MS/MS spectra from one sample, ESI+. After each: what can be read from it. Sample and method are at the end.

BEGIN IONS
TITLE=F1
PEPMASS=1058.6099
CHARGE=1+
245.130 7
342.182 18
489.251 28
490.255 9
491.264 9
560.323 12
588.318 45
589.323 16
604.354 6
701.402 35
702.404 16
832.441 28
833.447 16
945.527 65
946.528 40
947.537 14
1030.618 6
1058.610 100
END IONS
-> C56H84N9O9S+; most likely C56H83N9O9S as [M+H]+. No structure assigned. (p = 0.91). tR 6.8 min.
Fragment ions: 832.441: C39H62N9O9S+; 945.527: C50H73N8O8S+ (loss of C6H11NO); 947.537: C54H73N7O6S+•; 1030.618: C55H84N9O8S+ (loss of CO); 1058.610: precursor
Chance of each structure for C56H83N9O9S [M+H]+: Cyclolinopeptide B, CCC(C)C1NC(=O)C(C(C)C)NC(=O)C(Cc2ccccc2)NC(=O)C(Cc2ccccc2)NC(=O)C2CCCN2C(=O)C2CCCN2C(=O)C(C(C)CC)NC(=O)C(CC(C)C)NC(=O)C(CCSC)NC1=O 0.47; CCC(C)C1NC(=O)C(CCSC)NC(=O)C(C(C)CC)NC(=O)C(C(C)C)NC(=O)C(Cc2ccccc2)NC(=O)C(Cc2ccccc2)NC(=O)C2CCCN2C(=O)C2CCCN2C(=O)C(C(C)CC)NC1=O 0.13; something else 0.40

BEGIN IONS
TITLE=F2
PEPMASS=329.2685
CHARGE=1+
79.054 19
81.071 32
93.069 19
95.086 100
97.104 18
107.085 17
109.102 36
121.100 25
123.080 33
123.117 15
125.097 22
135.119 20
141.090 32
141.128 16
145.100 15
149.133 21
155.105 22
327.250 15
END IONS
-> The ion is C19H37O4+. (p = 0.99). tR 6.9 min.
Fragment ions: 79.054: C6H7+; 81.071: C6H9+; 95.086: C7H11+; 107.085: C8H11+; 109.102: C8H13+; 123.080: C8H11O+; 123.117: C9H15+; 125.097: C8H13O+; 141.128: C9H17O+ (loss of C10H20O3); 149.133: C11H17+ (loss of C8H20O4)

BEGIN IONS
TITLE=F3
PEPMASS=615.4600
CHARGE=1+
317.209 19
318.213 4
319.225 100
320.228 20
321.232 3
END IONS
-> The ion is C36H64NaO6+. (p = 0.90). tR 6.9 min.
Fragment ions: 317.209: C18H30NaO3+; 319.225: C18H32NaO3+

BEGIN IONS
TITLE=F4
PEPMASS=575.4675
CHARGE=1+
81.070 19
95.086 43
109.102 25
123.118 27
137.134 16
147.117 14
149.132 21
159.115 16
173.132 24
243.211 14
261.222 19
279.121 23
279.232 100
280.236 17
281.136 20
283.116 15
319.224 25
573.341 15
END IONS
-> The ion is C36H63O5+. This ion alone may not settle the call. (p = 0.93). tR 7.0 min.
Fragment ions: 81.070: C6H9+; 95.086: C7H11+; 109.102: C8H13+; 123.118: C9H15+; 147.117: C11H15+; 173.132: C13H17+; 243.211: C18H27+; 261.222: C18H29O+; 279.232: C18H31O2+

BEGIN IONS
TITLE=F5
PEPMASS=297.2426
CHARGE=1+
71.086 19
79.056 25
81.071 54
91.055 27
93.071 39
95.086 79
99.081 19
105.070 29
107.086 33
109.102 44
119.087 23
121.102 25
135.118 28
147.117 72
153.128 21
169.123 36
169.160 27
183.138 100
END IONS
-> The ion is C18H33O3+. Possibly formed in the source. (p = 1.00). tR 7.0 min.
Fragment ions: 71.086: C5H11+; 81.071: C6H9+; 91.055: C7H7+; 93.071: C7H9+; 95.086: C7H11+; 99.081: C6H11O+ (loss of C12H22O2); 105.070: C8H9+ (loss of C10H24O3); 107.086: C8H11+ (loss of C10H22O3); 109.102: C8H13+ (loss of C10H20O3); 119.087: C9H11+ (loss of C9H22O3); 121.102: C9H13+ (loss of C9H20O3); 135.118: C10H15+ (loss of C8H18O3); 147.117: C11H15+ (loss of C7H18O3); 153.128: C10H17O+ (loss of C8H16O2); 169.123: C10H17O2+ (loss of C8H16O); 169.160: C11H21O+ (loss of C7H12O2); 183.138: C11H19O2+ (loss of C7H14O)

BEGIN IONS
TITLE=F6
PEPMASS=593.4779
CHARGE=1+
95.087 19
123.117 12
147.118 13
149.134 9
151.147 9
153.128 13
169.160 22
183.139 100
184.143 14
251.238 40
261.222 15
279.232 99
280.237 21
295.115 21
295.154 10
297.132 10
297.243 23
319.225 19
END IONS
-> The ion is C36H65O6+. (p = 0.99). tR 7.0 min.
Fragment ions: 123.117: C9H15+; 147.118: C11H15+; 153.128: C10H17O+; 169.160: C11H21O+; 183.139: C11H19O2+; 251.238: C17H31O+; 261.222: C18H29O+; 279.232: C18H31O2+; 297.243: C18H33O3+

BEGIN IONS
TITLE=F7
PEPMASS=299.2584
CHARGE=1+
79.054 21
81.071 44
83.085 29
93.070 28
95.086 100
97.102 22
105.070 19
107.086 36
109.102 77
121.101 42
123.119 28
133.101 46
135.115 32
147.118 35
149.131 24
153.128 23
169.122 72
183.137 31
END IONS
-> The ion is C18H35O3+. (p = 1.00). tR 7.2 min.
Fragment ions: 79.054: C6H7+; 81.071: C6H9+; 83.085: C6H11+; 93.070: C7H9+; 95.086: C7H11+; 97.102: C7H13+; 105.070: C8H9+ (loss of C10H26O3); 107.086: C8H11+ (loss of C10H24O3); 109.102: C8H13+ (loss of C10H22O3); 121.101: C9H13+ (loss of C9H22O3); 147.118: C11H15+ (loss of C7H20O3); 153.128: C10H17O+ (loss of C8H18O2); 169.122: C10H17O2+ (loss of C8H18O)

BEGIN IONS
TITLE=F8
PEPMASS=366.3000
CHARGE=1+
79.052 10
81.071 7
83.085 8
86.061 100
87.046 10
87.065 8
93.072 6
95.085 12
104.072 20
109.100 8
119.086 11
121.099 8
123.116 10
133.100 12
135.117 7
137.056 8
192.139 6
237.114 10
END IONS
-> [M+H]+ of FA 18:2 amide of gamma-aminobutyric acid, C22H39NO3. (p = 0.90). tR 7.2 min.
Fragment ions: 81.071: C6H9+; 83.085: C6H11+; 86.061: C4H8NO+; 95.085: C7H11+; 104.072: C4H10NO2+; 119.086: C9H11+; 135.117: C10H15+; 192.139: C12H18NO+ (loss of C10H22O2)

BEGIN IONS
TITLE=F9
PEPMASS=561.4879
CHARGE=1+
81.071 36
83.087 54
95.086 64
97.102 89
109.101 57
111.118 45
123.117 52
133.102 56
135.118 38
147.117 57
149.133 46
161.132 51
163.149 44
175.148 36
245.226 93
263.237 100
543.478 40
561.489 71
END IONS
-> The ion is C36H65O4+. Likely class: Fatty Acyls. (p = 1.00). tR 8.0 min.
Fragment ions: 81.071: C6H9+; 83.087: C6H11+; 95.086: C7H11+; 97.102: C7H13+; 109.101: C8H13+; 111.118: C8H15+; 123.117: C9H15+; 133.102: C10H13+; 135.118: C10H15+; 147.117: C11H15+; 149.133: C11H17+; 161.132: C12H17+; 163.149: C12H19+; 175.148: C13H19+; 263.237: C18H31O+; 543.478: C36H63O3+ (loss of H2O); 561.489: precursor

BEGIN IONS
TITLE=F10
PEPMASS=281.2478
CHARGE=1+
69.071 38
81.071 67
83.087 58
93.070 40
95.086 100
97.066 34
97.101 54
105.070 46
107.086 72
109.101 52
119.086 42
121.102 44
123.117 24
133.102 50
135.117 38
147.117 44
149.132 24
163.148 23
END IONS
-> The ion is C18H33O2+. Likely class: Fatty Acyls. (p = 1.00). tR 8.0 min.
Fragment ions: 69.071: C5H9+; 81.071: C6H9+; 83.087: C6H11+ (loss of C12H22O2); 93.070: C7H9+ (loss of C11H24O2); 95.086: C7H11+ (loss of C11H22O2); 97.066: C6H9O+ (loss of C12H24O); 97.101: C7H13+ (loss of C11H20O2); 105.070: C8H9+ (loss of C10H24O2); 107.086: C8H11+ (loss of C10H22O2); 109.101: C8H13+ (loss of C10H20O2); 119.086: C9H11+ (loss of C9H22O2); 121.102: C9H13+ (loss of C9H20O2); 123.117: C9H15+ (loss of C9H18O2); 133.102: C10H13+ (loss of C8H20O2); 135.117: C10H15+ (loss of C8H18O2); 147.117: C11H15+ (loss of C7H18O2); 149.132: C11H17+ (loss of C7H16O2); 163.148: C12H19+ (loss of C6H14O2)

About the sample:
Source given for the study: Rhinoceros
Acquired on: maXis
Preparation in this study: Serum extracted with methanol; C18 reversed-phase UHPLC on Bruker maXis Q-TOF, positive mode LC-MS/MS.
Project: SD Zoo - Rhino serum - 2020
Keywords: Rhino, serum metabolome
Repository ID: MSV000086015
